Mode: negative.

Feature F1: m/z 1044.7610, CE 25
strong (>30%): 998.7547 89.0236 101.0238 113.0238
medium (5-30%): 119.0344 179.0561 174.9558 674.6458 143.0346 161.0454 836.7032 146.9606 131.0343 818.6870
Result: The ion is C57H106NO15-. Class: Sphingolipids. RT 13.7 min.
Peaks:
m/z 998.7547 C56H104NO13- (CH2O2 lost)
m/z 836.7032 C50H94NO8-
m/z 179.0561 C6H11O6-
m/z 161.0454 C6H9O5-
m/z 143.0346 C6H7O4-
m/z 119.0344 C4H7O4-
m/z 101.0238 C4H5O3-

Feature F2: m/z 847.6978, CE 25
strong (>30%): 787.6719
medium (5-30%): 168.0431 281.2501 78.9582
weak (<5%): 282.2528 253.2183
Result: SM 41:0;O2, C46H95N2O6P, [M+HCOO]-; sphingomyelin by its class-specific fragments. RT 13.7 min.
Peaks:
m/z 787.6719 C45H92N2O6P- (C2H4O2 lost)
m/z 281.2501 C18H33O2-
m/z 168.0431 C4H11NO4P-

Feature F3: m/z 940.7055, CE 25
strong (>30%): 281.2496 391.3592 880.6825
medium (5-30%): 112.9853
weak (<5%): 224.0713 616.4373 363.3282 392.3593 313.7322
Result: Head-group and chain ions give phosphatidylcholine: PC 18:1_26:2, C52H98NO8P, [M+HCOO]-. Double-bond positions are not determined. RT 13.8 min.
Peaks:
m/z 880.6825 C51H95NO8P- (C2H4O2 lost)
m/z 616.4373 C33H63NO7P-
m/z 391.3592 C26H47O2-
m/z 281.2496 C18H33O2-

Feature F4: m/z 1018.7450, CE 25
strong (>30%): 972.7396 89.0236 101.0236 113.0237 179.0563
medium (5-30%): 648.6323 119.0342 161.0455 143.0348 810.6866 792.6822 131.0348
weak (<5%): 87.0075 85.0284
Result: The ion is C55H104NO15-. Class: Sphingolipids. RT 13.8 min.
Peaks:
m/z 972.7396 C54H102NO13- (CH2O2 lost)
m/z 810.6866 C48H92NO8-
m/z 648.6323 C42H82NO3-
m/z 179.0563 C6H11O6-
m/z 161.0455 C6H9O5-
m/z 143.0348 C6H7O4-
m/z 131.0348 C5H7O4-

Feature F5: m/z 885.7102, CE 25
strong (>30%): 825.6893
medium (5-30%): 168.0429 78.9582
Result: Lipid SM 44:2;O2 (C49H97N2O6P, [M+HCOO]-); chains and positions are not fixed. RT 13.8 min.
Peaks:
m/z 825.6893 C48H94N2O6P- (C2H4O2 lost)
m/z 168.0429 C4H11NO4P-

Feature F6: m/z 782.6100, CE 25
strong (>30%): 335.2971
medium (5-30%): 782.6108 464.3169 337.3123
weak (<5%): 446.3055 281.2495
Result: C45H85NO7P-; most likely C45H86NO7P as [M-H]-. No structure assigned. Class: Glycerophospholipids. RT 13.8 min.
Peaks:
m/z 782.6108 precursor
m/z 464.3169 C23H47NO6P-
m/z 337.3123 C22H41O2-
m/z 335.2971 C22H39O2-

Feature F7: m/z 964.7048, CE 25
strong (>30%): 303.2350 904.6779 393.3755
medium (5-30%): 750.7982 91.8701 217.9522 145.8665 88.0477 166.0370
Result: Fragments are those of a phosphatidylcholine. Mass fits PC 20:4_26:1, C54H98NO8P, as [M+HCOO]-. RT 13.8 min.
Peaks:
m/z 393.3755 C26H49O2-
m/z 166.0370 C4H8NO6-

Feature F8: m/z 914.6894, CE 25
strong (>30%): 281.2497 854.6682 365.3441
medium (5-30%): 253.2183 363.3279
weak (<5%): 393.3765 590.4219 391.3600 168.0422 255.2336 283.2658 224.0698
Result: phosphatidylcholine; PC 18:1_24:1; C50H96NO8P; [M+HCOO]-. RT 13.8 min.
Peaks:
m/z 854.6682 C49H93NO8P- (C2H4O2 lost)
m/z 590.4219 C31H61NO7P-
m/z 365.3441 C24H45O2-
m/z 363.3279 C24H43O2-
m/z 281.2497 C18H33O2-
m/z 253.2183 C16H29O2-

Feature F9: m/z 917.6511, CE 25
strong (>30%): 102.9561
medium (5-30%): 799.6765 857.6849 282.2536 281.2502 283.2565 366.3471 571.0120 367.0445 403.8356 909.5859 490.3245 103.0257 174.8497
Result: Not annotated. RT 13.8 min.

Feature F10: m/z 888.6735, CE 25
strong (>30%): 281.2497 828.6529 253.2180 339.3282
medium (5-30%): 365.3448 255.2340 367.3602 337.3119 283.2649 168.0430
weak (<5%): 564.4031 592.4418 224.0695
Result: Fragments are those of a phosphatidylcholine. Mass fits PC 40:1, C48H94NO8P, as [M+HCOO]-. RT 13.9 min.
Peaks:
m/z 828.6529 C47H91NO8P- (C2H4O2 lost)
m/z 367.3602 C24H47O2-
m/z 365.3448 C24H45O2-
m/z 339.3282 C22H43O2-
m/z 337.3119 C22H41O2-
m/z 283.2649 C18H35O2-
m/z 281.2497 C18H33O2-
m/z 255.2340 C16H31O2-
m/z 253.2180 C16H29O2-
m/z 168.0430 C4H11NO4P-

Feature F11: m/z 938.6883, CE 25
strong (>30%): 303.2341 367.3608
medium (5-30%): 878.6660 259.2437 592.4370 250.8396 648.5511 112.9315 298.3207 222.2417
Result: [M+HCOO]- of PC 20:4_24:0, C52H96NO8P (rule-based lipid annotation). RT 13.9 min.
Peaks:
m/z 878.6660 C51H93NO8P- (C2H4O2 lost)
m/z 648.5511 C40H75NO3P-
m/z 592.4370 C31H63NO7P-
m/z 303.2341 C20H31O2-
m/z 259.2437 C19H31-

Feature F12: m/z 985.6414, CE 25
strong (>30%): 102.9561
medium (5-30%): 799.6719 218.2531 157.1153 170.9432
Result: Not annotated. RT 13.9 min.

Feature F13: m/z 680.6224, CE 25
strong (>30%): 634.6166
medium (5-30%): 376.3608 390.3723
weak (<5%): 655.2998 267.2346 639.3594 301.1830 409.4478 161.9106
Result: The ion is C42H82NO5-. Class: Sphingolipids. RT 14.0 min.
Peaks:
m/z 634.6166 C41H80NO3- (CH2O2 lost)
m/z 376.3608 C25H46NO-

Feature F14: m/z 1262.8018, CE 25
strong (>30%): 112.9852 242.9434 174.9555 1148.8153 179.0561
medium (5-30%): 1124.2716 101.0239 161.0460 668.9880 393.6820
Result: The ion is C63H117NNaO22-. Another ion of the same compound would help confirm this. RT 14.0 min.
Peaks:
m/z 179.0561 C6H11O6-
m/z 161.0460 C6H9O5-
m/z 112.9852 C2H2NaO4-
m/z 101.0239 C4H5O3-

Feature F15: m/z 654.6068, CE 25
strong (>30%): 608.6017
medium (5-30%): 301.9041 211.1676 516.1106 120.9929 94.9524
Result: The ion is C40H80NO5-. Class: Sphingolipids. RT 14.0 min.
Peaks:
m/z 608.6017 C39H78NO3- (CH2O2 lost)

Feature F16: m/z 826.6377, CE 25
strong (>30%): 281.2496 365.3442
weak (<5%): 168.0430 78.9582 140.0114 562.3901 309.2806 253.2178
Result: phosphatidylethanolamine; PE 18:1_24:1; C47H90NO8P; [M-H]-. RT 14.0 min.
Peaks:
m/z 365.3442 C24H45O2-
m/z 281.2496 C18H33O2-
m/z 168.0430 C4H11NO4P-

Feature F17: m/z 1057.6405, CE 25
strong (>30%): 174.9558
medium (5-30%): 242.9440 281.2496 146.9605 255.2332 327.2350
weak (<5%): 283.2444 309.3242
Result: Not annotated. RT 14.0 min.

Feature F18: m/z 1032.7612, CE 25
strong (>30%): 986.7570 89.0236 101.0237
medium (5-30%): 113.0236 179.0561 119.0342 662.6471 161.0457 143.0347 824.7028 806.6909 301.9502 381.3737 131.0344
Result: The ion is C56H106NO15-. Class: Sphingolipids. RT 14.0 min.
Peaks:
m/z 986.7570 C55H104NO13- (CH2O2 lost)
m/z 824.7028 C49H94NO8-
m/z 806.6909 C49H92NO7-
m/z 662.6471 C43H84NO3-
m/z 179.0561 C6H11O6-
m/z 161.0457 C6H9O5-
m/z 143.0347 C6H7O4-

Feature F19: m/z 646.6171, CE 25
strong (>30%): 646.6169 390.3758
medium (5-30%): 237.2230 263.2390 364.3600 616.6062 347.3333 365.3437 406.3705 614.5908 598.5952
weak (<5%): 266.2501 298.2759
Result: The ion is C42H80NO3-. Class: Sphingolipids. RT 14.1 min.
Peaks:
m/z 646.6169 precursor
m/z 616.6062 C41H78NO2- (CH2O lost)
m/z 614.5908 C41H76NO2- (CH4O lost)
m/z 598.5952 C41H76NO- (CH4O2 lost)
m/z 406.3705 C26H48NO2-
m/z 390.3758 C26H48NO-
m/z 365.3437 C24H45O2-
m/z 364.3600 C24H46NO-
m/z 347.3333 C24H43O-
m/z 266.2501 C17H32NO-
m/z 263.2390 C18H31O-
m/z 237.2230 C16H29O-

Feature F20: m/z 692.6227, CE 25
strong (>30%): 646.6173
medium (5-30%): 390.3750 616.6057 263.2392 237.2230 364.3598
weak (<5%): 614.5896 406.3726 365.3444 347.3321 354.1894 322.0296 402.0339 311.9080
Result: The ion is C43H82NO5-. Class: Sphingolipids. RT 14.1 min.
Peaks:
m/z 646.6173 C42H80NO3- (CH2O2 lost)
m/z 616.6057 C41H78NO2- (C2H4O3 lost)
m/z 614.5896 C41H76NO2- (C2H6O3 lost)
m/z 390.3750 C26H48NO-
m/z 364.3598 C24H46NO-
m/z 263.2392 C18H31O-
m/z 237.2230 C16H29O-

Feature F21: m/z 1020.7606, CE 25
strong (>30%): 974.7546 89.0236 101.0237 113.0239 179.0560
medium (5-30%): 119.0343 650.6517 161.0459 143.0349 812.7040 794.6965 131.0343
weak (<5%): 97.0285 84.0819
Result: The ion is C55H106NO15-. Class: Sphingolipids. RT 14.1 min.
Peaks:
m/z 974.7546 C54H104NO13- (CH2O2 lost)
m/z 179.0560 C6H11O6-
m/z 161.0459 C6H9O5-
m/z 143.0349 C6H7O4-
m/z 113.0239 C5H5O3-

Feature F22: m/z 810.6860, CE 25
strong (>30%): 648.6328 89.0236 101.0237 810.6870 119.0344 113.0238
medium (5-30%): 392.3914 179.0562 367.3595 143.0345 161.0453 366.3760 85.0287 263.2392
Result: Lipid HexCer 42:1;O2 (C48H93NO8, [M-H]-); chains and positions are not fixed. RT 14.1 min.
Peaks:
m/z 810.6870 precursor
m/z 648.6328 C42H82NO3- (C6H10O5 lost)
m/z 392.3914 C26H50NO-
m/z 367.3595 C24H47O2-
m/z 366.3760 C24H48NO-
m/z 263.2392 C18H31O-
m/z 179.0562 C6H11O6-
m/z 161.0453 C6H9O5-
m/z 143.0345 C6H7O4-
m/z 119.0344 C4H7O4-

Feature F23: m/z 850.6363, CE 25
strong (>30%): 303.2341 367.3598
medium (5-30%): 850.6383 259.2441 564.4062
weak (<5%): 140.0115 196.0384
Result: Lipid: PE 20:4_24:0 (C49H90NO8P, [M-H]-). RT 14.1 min.
Peaks:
m/z 850.6383 precursor
m/z 564.4062 C29H59NO7P-
m/z 367.3598 C24H47O2-
m/z 303.2341 C20H31O2-
m/z 259.2441 C19H31-

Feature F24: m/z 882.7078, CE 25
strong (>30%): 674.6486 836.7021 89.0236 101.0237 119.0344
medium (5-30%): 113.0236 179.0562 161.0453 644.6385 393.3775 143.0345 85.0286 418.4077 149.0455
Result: The ion is C51H96NO10-. Class: Sphingolipids. RT 14.1 min.
Peaks:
m/z 836.7021 C50H94NO8- (CH2O2 lost)
m/z 674.6486 C44H84NO3-
m/z 644.6385 C43H82NO2-
m/z 418.4077 C28H52NO-
m/z 179.0562 C6H11O6-
m/z 161.0453 C6H9O5-
m/z 149.0455 C5H9O5-
m/z 143.0345 C6H7O4-
m/z 119.0344 C4H7O4-

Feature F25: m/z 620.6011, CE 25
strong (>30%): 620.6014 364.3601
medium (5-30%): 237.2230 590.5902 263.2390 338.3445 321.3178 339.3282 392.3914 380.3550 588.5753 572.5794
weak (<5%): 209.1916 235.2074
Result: C40H79NO3, [M-H]-: Cer 40:1;O2 or an isomer (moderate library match). Belongs to ceramide. RT 14.2 min.
Peaks:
m/z 620.6014 precursor
m/z 590.5902 C39H76NO2- (CH2O lost)
m/z 588.5753 C39H74NO2- (CH4O lost)
m/z 572.5794 C39H74NO- (CH4O2 lost)
m/z 392.3914 C26H50NO-
m/z 380.3550 C24H46NO2-
m/z 364.3601 C24H46NO-
m/z 339.3282 C22H43O2-
m/z 338.3445 C22H44NO-
m/z 321.3178 C22H41O-
m/z 263.2390 C18H31O-
m/z 237.2230 C16H29O-
m/z 235.2074 C16H27O-
m/z 209.1916 C14H25O-

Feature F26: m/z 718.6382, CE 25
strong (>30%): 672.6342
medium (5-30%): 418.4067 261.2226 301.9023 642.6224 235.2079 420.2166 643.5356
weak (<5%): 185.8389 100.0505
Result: The ion is C45H84NO5-. RT 14.2 min.
Peaks:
m/z 672.6342 C44H82NO3- (CH2O2 lost)
m/z 642.6224 C43H80NO2- (C2H4O3 lost)
m/z 418.4067 C28H52NO-
m/z 261.2226 C18H29O-
m/z 235.2079 C16H27O-

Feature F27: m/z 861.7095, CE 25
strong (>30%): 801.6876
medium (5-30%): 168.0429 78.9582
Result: Lipid SM 42:0;O2 (C47H97N2O6P, [M+HCOO]-); chains and positions are not fixed. RT 14.2 min.
Peaks:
m/z 801.6876 C46H94N2O6P- (C2H4O2 lost)
m/z 168.0429 C4H11NO4P-

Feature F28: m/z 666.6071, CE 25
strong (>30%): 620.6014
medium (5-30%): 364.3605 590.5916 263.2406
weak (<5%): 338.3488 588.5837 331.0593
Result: The ion is C41H80NO5-. Class: Sphingolipids. RT 14.2 min.
Peaks:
m/z 620.6014 C40H78NO3- (CH2O2 lost)
m/z 590.5916 C39H76NO2- (C2H4O3 lost)
m/z 364.3605 C24H46NO-

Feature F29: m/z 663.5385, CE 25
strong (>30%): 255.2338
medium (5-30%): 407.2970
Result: The ion is C44H71O4-. RT 14.2 min.
Peaks:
m/z 407.2970 C28H39O2-
m/z 255.2338 C16H31O2-

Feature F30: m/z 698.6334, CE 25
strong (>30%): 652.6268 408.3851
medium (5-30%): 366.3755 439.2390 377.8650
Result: The ion is C42H84NO6-. Class: Sphingolipids. RT 14.2 min.
Peaks:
m/z 652.6268 C41H82NO4- (CH2O2 lost)
m/z 408.3851 C26H50NO2-
m/z 366.3755 C24H48NO-

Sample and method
Source: Homo sapiens
Instrument: ABI Sciex 6600 TripleTOF
Sample metadata: strain: PLC/PRF/5 (PLC) hepatocellular carcinoma cell line; genotype: wild type; material: Cultured cells; chromatography: HILIC; ACQUITY UPLC BEH Amide (100 x 2.1mm,1.7um)
Dataset: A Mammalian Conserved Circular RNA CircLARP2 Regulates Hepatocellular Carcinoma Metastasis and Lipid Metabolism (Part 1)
